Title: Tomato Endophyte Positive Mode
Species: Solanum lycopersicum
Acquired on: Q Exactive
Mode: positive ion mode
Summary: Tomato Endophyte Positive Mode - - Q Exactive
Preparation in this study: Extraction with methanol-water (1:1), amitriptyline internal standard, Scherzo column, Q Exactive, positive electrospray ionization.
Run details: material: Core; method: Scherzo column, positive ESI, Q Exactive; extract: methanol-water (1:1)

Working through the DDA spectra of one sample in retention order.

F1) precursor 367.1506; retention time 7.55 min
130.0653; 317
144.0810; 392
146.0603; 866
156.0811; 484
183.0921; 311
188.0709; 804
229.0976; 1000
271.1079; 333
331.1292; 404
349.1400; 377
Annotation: Level 3: C17H22N2O7 | [M+H]+ | 1-beta-D-Glucopyranosyl-L-tryptophan or isomer | NC(Cc1cn(C2OC(CO)C(O)C(O)C2O)c2ccccc12)C(=O)O.
Peak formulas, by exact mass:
  130.0653 C9H8N+
  144.0810 C10H10N+
  146.0603 C9H8NO+
  156.0811 C11H10N+
  183.0921 C12H11N2+
  188.0709 C11H10NO2+
  229.0976 C13H13N2O2+

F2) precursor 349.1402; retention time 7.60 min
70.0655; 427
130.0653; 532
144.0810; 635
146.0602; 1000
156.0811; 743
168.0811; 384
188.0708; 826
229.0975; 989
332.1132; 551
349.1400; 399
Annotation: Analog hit: 1-beta-D-Glucopyranosyl-L-tryptophan | NC(Cc1cn(C2OC(CO)C(O)C(O)C2O)c2ccccc12)C(=O)O | [M+H]+ | delta -18.0106 | -H2O. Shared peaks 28, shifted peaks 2. That gives C17H21N2O6+. Reads as water lost: an anhydro form, or an in-source dehydration ion of the same compound. Treat the relationship as a lead only. Co-elutes with F1, which gives this ion as a fragment: possibly formed in the source.
Peak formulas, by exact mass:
  130.0653 C9H8N+
  144.0810 C10H10N+
  146.0602 C9H8NO+
  156.0811 C11H10N+
  168.0811 C12H10N+
  188.0708 C11H10NO2+
  229.0975 C13H13N2O2+
  332.1132 C17H18NO6+ (loss of NH3)
  349.1400 precursor

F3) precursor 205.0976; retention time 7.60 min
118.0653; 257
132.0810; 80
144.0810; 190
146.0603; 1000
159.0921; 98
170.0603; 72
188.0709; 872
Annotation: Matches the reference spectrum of Tryptophan. Formula C11H12N2O2, ion [M+H]+, structure NC(Cc1c[nH]c2ccccc12)C(=O)O. The spectrum does not separate it from O=C(O)CNCc1c[nH]c2ccccc12.
Peak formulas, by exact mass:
  118.0653 C8H8N+ (loss of C3H5NO2)
  132.0810 C9H10N+ (loss of C2H3NO2)
  144.0810 C10H10N+ (loss of CH3NO2)
  146.0603 C9H8NO+ (loss of C2H5NO)
  159.0921 C10H11N2+ (loss of CH2O2)
  170.0603 C11H8NO+ (loss of H2O + NH3)
  188.0709 C11H10NO2+ (loss of NH3)

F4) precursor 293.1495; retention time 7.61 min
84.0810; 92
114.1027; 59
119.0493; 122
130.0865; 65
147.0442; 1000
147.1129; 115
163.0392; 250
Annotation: Likely formula C15H20N2O4 ([M+H]+, ion C15H21N2O4+).
Possible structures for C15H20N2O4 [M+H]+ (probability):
  NC(CCCCNC(=O)C=Cc1ccc(O)cc1)C(=O)O (in silico): 0.25
  none of these: 0.75
Peak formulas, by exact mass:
  84.0810 C5H10N+
  119.0493 C8H7O+
  130.0865 C6H12NO2+
  147.0442 C9H7O2+
  147.1129 C6H15N2O2+
  163.0392 C9H7O3+

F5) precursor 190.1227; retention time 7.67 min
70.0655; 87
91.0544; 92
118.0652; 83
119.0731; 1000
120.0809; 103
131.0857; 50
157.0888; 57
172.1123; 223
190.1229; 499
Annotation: Ion formula C12H16NO+; adduct and structure open. May be an in-source fragment.
Peak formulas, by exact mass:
  70.0655 C4H8N+
  91.0544 C7H7+ (loss of C5H9NO)
  118.0652 C8H8N+ (loss of C4H8O)
  119.0731 C8H9N+•
  120.0809 C8H10N+ (loss of C4H6O)
  131.0857 C10H11+ (loss of C2H5NO)
  172.1123 C12H14N+ (loss of H2O)
  190.1229 precursor

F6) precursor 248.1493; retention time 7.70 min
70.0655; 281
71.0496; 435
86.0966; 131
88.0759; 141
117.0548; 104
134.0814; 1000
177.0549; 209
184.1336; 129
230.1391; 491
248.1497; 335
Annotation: Likely formula C11H21NO5 ([M+H]+, ion C11H22NO5+).
Peak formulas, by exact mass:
  70.0655 C4H8N+
  71.0496 C4H7O+
  86.0966 C5H12N+
  88.0759 C4H10NO+
  117.0548 C5H9O3+
  134.0814 C5H12NO3+
  184.1336 C10H18NO2+ (loss of CH2O2 + H2O)
  230.1391 C11H20NO4+ (loss of H2O)
  248.1497 precursor

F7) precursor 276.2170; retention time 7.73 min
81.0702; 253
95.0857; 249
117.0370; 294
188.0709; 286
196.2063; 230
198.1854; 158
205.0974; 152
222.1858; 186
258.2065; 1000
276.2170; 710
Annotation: Likely formula C14H29NO4 ([M+H]+, ion C14H30NO4+).
Peak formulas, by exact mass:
  81.0702 C6H9+
  95.0857 C7H11+
  196.2063 C13H26N+ (loss of CH4O4)
  198.1854 C12H24NO+ (loss of C2H6O3)
  222.1858 C14H24NO+ (loss of 3 H2O)
  258.2065 C14H28NO3+ (loss of H2O)
  276.2170 precursor

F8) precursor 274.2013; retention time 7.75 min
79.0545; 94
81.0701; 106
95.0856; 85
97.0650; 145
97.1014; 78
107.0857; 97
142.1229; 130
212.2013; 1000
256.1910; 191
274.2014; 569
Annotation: Likely formula C14H27NO4 ([M+H]+, ion C14H28NO4+).
Possible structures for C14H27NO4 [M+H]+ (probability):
  CC1NC(CCCCCC(O)CC(=O)O)CCC1O (in silico): 0.15
  none of these: 0.85
Peak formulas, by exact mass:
  79.0545 C6H7+
  81.0701 C6H9+
  95.0856 C7H11+
  97.0650 C6H9O+
  97.1014 C7H13+
  107.0857 C8H11+
  142.1229 C8H16NO+
  212.2013 C13H26NO+ (loss of CH2O3)
  256.1910 C14H26NO3+ (loss of H2O)
  274.2014 precursor

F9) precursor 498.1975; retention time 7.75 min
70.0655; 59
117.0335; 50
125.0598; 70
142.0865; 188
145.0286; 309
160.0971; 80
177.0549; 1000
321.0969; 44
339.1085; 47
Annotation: Ion formula C23H32NO11+; adduct and structure open.
Peak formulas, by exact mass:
  70.0655 C4H8N+
  117.0335 C8H5O+
  125.0598 C7H9O2+
  142.0865 C7H12NO2+
  145.0286 C9H5O2+
  160.0971 C7H14NO3+
  177.0549 C10H9O3+
  321.0969 C16H17O7+
  339.1085 C16H19O8+

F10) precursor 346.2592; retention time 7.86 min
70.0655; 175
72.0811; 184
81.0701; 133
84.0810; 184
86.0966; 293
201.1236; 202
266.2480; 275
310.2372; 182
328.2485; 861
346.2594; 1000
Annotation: Likely formula C18H35NO5 ([M+H]+, ion C18H36NO5+).
Possible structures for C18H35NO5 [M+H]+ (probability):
  CC1NC(CCC(O)CCCCCCC(O)CC(=O)O)CCC1O: 0.36
  OCCCCC(O)CCCCC=CCCC1NC(CO)C(O)C1O (in silico): 0.04
  OCCCC(O)CCCCCC=CCCC1NC(CO)C(O)C1O (in silico): 0.03
  none of these: 0.57
Peak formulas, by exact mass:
  70.0655 C4H8N+
  72.0811 C4H10N+
  81.0701 C6H9+
  84.0810 C5H10N+
  86.0966 C5H12N+
  266.2480 C17H32NO+ (loss of CH4O4)
  310.2372 C18H32NO3+ (loss of 2 H2O)
  328.2485 C18H34NO4+ (loss of H2O)
  346.2594 precursor

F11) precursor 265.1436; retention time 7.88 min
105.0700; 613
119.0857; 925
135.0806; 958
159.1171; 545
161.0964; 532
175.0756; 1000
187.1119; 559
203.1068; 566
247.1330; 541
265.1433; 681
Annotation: Ion formula C15H21O4+; adduct and structure open.
Peak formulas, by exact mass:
  105.0700 C8H9+
  119.0857 C9H11+
  135.0806 C9H11O+
  159.1171 C12H15+
  161.0964 C11H13O+
  175.0756 C11H11O2+ (loss of C4H10O2)
  187.1119 C13H15O+ (loss of C2H6O3)
  203.1068 C13H15O2+ (loss of C2H6O2)
  247.1330 C15H19O3+ (loss of H2O)
  265.1433 precursor

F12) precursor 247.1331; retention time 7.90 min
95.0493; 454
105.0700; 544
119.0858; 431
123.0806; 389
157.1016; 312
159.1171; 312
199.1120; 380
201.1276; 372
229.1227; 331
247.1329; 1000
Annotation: Ion formula C15H19O3+; adduct and structure open.
Peak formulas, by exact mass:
  95.0493 C6H7O+
  105.0700 C8H9+
  119.0858 C9H11+
  123.0806 C8H11O+
  157.1016 C12H13+ (loss of C3H6O3)
  159.1171 C12H15+ (loss of C3H4O3)
  199.1120 C14H15O+ (loss of CH4O2)
  201.1276 C14H17O+ (loss of CH2O2)
  229.1227 C15H17O2+ (loss of H2O)
  247.1329 precursor

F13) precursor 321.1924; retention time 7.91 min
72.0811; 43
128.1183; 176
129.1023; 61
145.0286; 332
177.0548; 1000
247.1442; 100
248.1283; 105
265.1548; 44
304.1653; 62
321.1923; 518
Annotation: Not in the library, but it fragments like Feruloyl agmatine (COc1cc(C=CC(=O)NCCCCN=C(N)N)ccc1O) offset by +14.0157 = +CH2. (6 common, 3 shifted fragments) Formula C16H24N4O3, [M+H]+. The formula is firmer than the structure.
Peak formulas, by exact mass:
  128.1183 C6H14N3+
  129.1023 C6H13N2O+
  145.0286 C9H5O2+
  177.0548 C10H9O3+
  247.1442 C14H19N2O2+ (loss of C2H6N2O)
  248.1283 C14H18NO3+ (loss of C2H7N3)
  304.1653 C16H22N3O3+ (loss of NH3)
  321.1923 precursor

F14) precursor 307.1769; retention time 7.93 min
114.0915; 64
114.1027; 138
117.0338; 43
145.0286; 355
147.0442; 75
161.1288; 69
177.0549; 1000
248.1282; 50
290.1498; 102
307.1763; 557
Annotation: Tentative: Feruloyl agmatine (C15H22N4O3, [M+H]+), COc1cc(C=CC(=O)NCCCCN=C(N)N)ccc1O, or a close isomer.
Peak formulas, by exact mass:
  114.1027 C5H12N3+
  145.0286 C9H5O2+
  177.0549 C10H9O3+
  307.1763 precursor

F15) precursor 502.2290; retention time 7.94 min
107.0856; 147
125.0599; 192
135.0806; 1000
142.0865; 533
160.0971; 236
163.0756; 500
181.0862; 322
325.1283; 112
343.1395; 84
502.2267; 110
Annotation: Ion formula probably C23H36NO11+.
Peak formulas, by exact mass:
  107.0856 C8H11+
  125.0599 C7H9O2+
  135.0806 C9H11O+
  142.0865 C7H12NO2+
  160.0971 C7H14NO3+
  163.0756 C10H11O2+
  181.0862 C10H13O3+
  325.1283 C16H21O7+
  343.1395 C16H23O8+
  502.2267 precursor

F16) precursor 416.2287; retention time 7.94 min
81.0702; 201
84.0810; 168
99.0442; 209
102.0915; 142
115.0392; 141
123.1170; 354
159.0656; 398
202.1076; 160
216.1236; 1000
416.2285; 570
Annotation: Likely formula C20H33NO8 ([M+H]+, ion C20H34NO8+).
Possible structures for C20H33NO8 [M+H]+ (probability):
  COC(=O)CCC(=O)OCCN1C(C)(C)CC(OC(=O)CCC(=O)O)CC1(C)C (in silico): 0.18
  none of these: 0.82
Peak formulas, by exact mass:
  81.0702 C6H9+
  84.0810 C5H10N+
  99.0442 C5H7O2+
  102.0915 C5H12NO+
  115.0392 C5H7O3+
  123.1170 C9H15+
  159.0656 C7H11O4+
  202.1076 C9H16NO4+
  216.1236 C10H18NO4+
  416.2285 precursor

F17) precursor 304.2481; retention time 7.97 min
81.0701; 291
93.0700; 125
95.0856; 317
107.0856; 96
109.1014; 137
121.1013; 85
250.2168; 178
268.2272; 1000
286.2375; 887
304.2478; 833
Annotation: Likely formula C16H33NO4 ([M+H]+, ion C16H34NO4+).
Peak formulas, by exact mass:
  81.0701 C6H9+
  93.0700 C7H9+
  95.0856 C7H11+
  107.0856 C8H11+
  109.1014 C8H13+
  121.1013 C9H13+
  250.2168 C16H28NO+ (loss of 3 H2O)
  268.2272 C16H30NO2+ (loss of 2 H2O)
  286.2375 C16H32NO3+ (loss of H2O)
  304.2478 precursor

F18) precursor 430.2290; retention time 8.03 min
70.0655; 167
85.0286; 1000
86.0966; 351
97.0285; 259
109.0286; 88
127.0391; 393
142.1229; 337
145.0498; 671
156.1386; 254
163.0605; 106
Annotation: Ion formula C17H36NO11+; adduct and structure open. Likely class: Fatty Acyls.
Peak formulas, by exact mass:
  85.0286 C4H5O2+
  97.0285 C5H5O2+
  109.0286 C6H5O2+
  127.0391 C6H7O3+
  145.0498 C6H9O4+
  156.1386 C9H18NO+
  163.0605 C6H11O5+

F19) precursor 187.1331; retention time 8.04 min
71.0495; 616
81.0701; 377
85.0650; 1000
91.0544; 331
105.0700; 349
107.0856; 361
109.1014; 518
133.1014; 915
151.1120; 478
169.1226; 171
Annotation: Ion formula C10H19O3+; adduct and structure open.
Peak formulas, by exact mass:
  71.0495 C4H7O+
  81.0701 C6H9+
  85.0650 C5H9O+
  91.0544 C7H7+ (loss of C3H12O3)
  105.0700 C8H9+ (loss of C2H10O3)
  107.0856 C8H11+ (loss of C2H8O3)
  109.1014 C8H13+ (loss of C2H6O3)
  133.1014 C10H13+ (loss of 3 H2O)
  151.1120 C10H15O+ (loss of 2 H2O)
  169.1226 C10H17O2+ (loss of H2O)

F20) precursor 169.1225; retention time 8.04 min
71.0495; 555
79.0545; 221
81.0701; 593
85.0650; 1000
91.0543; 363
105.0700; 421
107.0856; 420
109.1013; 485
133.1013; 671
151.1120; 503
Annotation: Ion formula C10H17O2+; adduct and structure open. Co-elutes with F19, which gives this ion as a fragment: possibly formed in the source.
Peak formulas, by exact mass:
  71.0495 C4H7O+ (loss of C6H10O)
  79.0545 C6H7+ (loss of C4H10O2)
  81.0701 C6H9+ (loss of C4H8O2)
  85.0650 C5H9O+ (loss of C5H8O)
  91.0543 C7H7+ (loss of C3H10O2)
  105.0700 C8H9+ (loss of C2H8O2)
  107.0856 C8H11+ (loss of C2H6O2)
  109.1013 C8H13+ (loss of C2H4O2)
  133.1013 C10H13+ (loss of 2 H2O)
  151.1120 C10H15O+ (loss of H2O)

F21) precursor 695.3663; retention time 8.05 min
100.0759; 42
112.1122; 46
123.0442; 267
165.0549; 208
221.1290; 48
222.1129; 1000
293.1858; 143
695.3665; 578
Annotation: Ion formula C37H51N4O9+; adduct and structure open.
Peak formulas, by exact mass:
  100.0759 C5H10NO+
  112.1122 C7H14N+
  123.0442 C7H7O2+
  165.0549 C9H9O3+
  221.1290 C12H17N2O2+
  222.1129 C12H16NO3+
  293.1858 C16H25N2O3+
  695.3665 precursor

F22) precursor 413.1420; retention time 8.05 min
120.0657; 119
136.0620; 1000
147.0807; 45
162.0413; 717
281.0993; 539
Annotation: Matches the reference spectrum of N6-Threonylcarbamoyladenosine. Formula C15H20N6O8, ion [M+H]+, structure C(=O)(O)C(NC(=O)Nc1ncnc2c1ncn2C1OC(CO)C(O)C1O)C(C)O.
Peak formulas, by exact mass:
  120.0657 C4H10NO3+ from *NC(C(=O)O)C(C)O
  136.0620 C5H6N5+ protonated adenine
  162.0413 C6H4N5O+
  281.0993 C10H13N6O4+ from *n1cnc2c(NC(=O)NC(C(=O)O)C(C)O)ncnc21

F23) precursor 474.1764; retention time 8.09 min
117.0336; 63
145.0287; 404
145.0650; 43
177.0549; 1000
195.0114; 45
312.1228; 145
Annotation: Ion formula probably C24H28NO9+.
Peak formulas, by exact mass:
  117.0336 C8H5O+
  145.0287 C9H5O2+
  145.0650 C10H9O+
  177.0549 C10H9O3+
  312.1228 C18H18NO4+

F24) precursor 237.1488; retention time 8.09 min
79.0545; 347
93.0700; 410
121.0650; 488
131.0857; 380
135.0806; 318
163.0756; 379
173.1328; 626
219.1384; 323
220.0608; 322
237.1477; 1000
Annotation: Ion formula C14H21O3+; adduct and structure open.
Peak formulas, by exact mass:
  79.0545 C6H7+
  93.0700 C7H9+
  121.0650 C8H9O+
  131.0857 C10H11+
  135.0806 C9H11O+
  163.0756 C10H11O2+ (loss of C4H10O)
  173.1328 C13H17+ (loss of CH2O2 + H2O)
  219.1384 C14H19O2+ (loss of H2O)
  237.1477 precursor

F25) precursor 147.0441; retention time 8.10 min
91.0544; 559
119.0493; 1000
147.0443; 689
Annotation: Ion formula C9H7O2+; adduct and structure open.
Peak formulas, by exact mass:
  91.0544 C7H7+ (loss of C2O2)
  119.0493 C8H7O+ (loss of CO)
  147.0443 precursor

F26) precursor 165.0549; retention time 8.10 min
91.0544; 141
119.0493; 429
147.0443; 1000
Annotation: Ion formula C9H9O3+; adduct and structure open.
Peak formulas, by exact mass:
  91.0544 C7H7+ (loss of C2H2O3)
  119.0493 C8H7O+ (loss of CH2O2)
  147.0443 C9H7O2+ (loss of H2O)

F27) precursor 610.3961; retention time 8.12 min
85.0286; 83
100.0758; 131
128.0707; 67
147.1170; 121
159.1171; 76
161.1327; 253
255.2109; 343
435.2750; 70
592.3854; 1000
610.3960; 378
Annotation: Likely formula C33H55NO9 ([M+H]+, ion C33H56NO9+). Likely class: Steroids and steroid derivatives.
Possible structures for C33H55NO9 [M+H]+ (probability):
  CC1C2C(CC3C4CCC5CC(OC6OC(CO)C(O)C(O)C6O)CCC5(C)C4CCC32C)OC12NCC(CO)CC2O (in silico): 0.14
  none of these: 0.86
Peak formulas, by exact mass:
  85.0286 C4H5O2+
  100.0758 C5H10NO+
  128.0707 C6H10NO2+
  147.1170 C11H15+
  159.1171 C12H15+
  161.1327 C12H17+
  255.2109 C19H27+
  435.2750 C25H39O6+
  592.3854 C33H54NO8+ (loss of H2O)
  610.3960 precursor

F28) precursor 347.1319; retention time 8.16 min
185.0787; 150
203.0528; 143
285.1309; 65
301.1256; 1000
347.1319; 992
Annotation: Likely formula C13H24O9 ([M+Na]+, ion C13H24NaO9+).
Possible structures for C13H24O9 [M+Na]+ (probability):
  O=C(O)C(O)CCCCCOC1OC(CO)C(O)C(O)C1O (in silico): 0.11
  none of these: 0.89
Peak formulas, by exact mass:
  185.0787 C7H14NaO4+
  203.0528 C6H12NaO6+
  285.1309 C12H22NaO6+ (loss of CH2O3)
  301.1256 C12H22NaO7+ (loss of CH2O2)
  347.1319 precursor

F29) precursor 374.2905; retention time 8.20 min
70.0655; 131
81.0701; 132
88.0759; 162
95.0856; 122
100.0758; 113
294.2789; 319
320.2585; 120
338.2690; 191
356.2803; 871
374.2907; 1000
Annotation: Likely formula C20H39NO5 ([M+H]+, ion C20H40NO5+).
Possible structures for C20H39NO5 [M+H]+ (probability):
  CC1NC(CCC(O)CCCCCCCCC(O)CC(=O)O)CCC1O (in silico): 0.08
  CC1NC(CCCCCCCCCC(O)(CCO)CC(=O)O)CCC1O (in silico): 0.03
  none of these: 0.89
Peak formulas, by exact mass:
  70.0655 C4H8N+
  81.0701 C6H9+
  88.0759 C4H10NO+
  95.0856 C7H11+
  100.0758 C5H10NO+
  294.2789 C19H36NO+ (loss of CH4O4)
  320.2585 C20H34NO2+ (loss of 3 H2O)
  338.2690 C20H36NO3+ (loss of 2 H2O)
  356.2803 C20H38NO4+ (loss of H2O)
  374.2907 precursor

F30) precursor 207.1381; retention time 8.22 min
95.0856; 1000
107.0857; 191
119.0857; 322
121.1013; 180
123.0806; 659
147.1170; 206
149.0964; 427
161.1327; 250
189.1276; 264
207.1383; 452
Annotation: Ion formula C13H19O2+; adduct and structure open.
Possible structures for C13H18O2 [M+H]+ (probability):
  4-Oxo-b-ionone, CC(=O)C=CC1=C(C)C(=O)CCC1(C)C: 0.08
  3,5,5-trimethyl-4-[(E)-3-oxobut-1-enyl]cyclohex-2-en-1-one, CC(=O)C=CC1C(C)=CC(=O)CC1(C)C: 0.05
  none of these: 0.87
Peak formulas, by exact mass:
  95.0856 C7H11+
  107.0857 C8H11+
  119.0857 C9H11+ (loss of C4H8O2)
  121.1013 C9H13+ (loss of C4H6O2)
  123.0806 C8H11O+ (loss of C5H8O)
  147.1170 C11H15+ (loss of C2H4O2)
  149.0964 C10H13O+ (loss of C3H6O)
  161.1327 C12H17+ (loss of CH2O2)
  189.1276 C13H17O+ (loss of H2O)
  207.1383 precursor
